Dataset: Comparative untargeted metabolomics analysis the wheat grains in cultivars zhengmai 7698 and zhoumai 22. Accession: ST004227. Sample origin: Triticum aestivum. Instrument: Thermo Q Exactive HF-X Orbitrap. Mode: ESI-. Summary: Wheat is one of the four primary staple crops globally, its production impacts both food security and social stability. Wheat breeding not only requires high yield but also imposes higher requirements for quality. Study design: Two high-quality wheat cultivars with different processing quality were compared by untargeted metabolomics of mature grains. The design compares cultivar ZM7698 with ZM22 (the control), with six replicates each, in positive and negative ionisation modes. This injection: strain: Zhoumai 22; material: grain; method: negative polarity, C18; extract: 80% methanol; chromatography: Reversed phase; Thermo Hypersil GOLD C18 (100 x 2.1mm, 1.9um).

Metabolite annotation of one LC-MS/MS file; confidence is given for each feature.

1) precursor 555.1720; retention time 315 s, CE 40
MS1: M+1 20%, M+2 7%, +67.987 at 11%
dominant [over 30%]: [167.0341 [C8H7O4-] 177.0187 [C9H5O4-] 192.0419 [C10H8O4-•] 209.0450 [C10H9O5-] 269.0668 537.1607 555.1776]
intermediate [5 to 30%]: [59.0131 [C2H3O2-] 88.0033 108.0216 123.0440 [C7H7O2-] 149.0235 [C8H5O3-] 151.0049 152.0126 166.0279 181.0522 193.0516 194.0230 197.0470 239.0557 300.9821 329.0902]
-> Likely formula C25H32O14 ([M-H]-, ion C25H31O14-).

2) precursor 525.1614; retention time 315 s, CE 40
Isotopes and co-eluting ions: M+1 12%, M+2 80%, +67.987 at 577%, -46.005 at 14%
dominant [over 30%]: [137.0235 [C7H5O3-] 167.0339 [C8H7O4-] 177.0182 [C9H5O4-] 179.0349 [C9H7O4-] 193.0494 [C10H9O4-] 209.0448 [C10H9O5-] 216.2218 239.0548 [C11H11O6-] 507.1494 [C24H27O12- (loss of H2O)]]
intermediate [5 to 30%]: [59.0129 [C2H3O2-] 123.0452 [C7H7O2-] 145.0296 161.0244 [C9H5O3-] 162.0336 178.0281 182.0234 192.0443 197.0468 269.0707 300.9940 381.1607 489.1674]
-> The ion is C24H29O13-.

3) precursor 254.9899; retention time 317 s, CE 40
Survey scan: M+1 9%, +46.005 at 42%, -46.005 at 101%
dominant [over 30%]: [104.9946 [C4F3-] 142.9916 [C4F5-] 170.9868 190.9937 214.2570]
intermediate [5 to 30%]: [59.0131 92.9947 [C3F3-] 120.9910 152.0121 166.9950 167.0345 194.9898 195.0637 211.0030 214.9968 235.0045 237.0777 254.9935]
minor [up to 5%]: [108.0212 163.0010 211.0977 234.9824 [C6HF6O3- (loss of HF)]]
-> The ion is C6H2F7O3-.
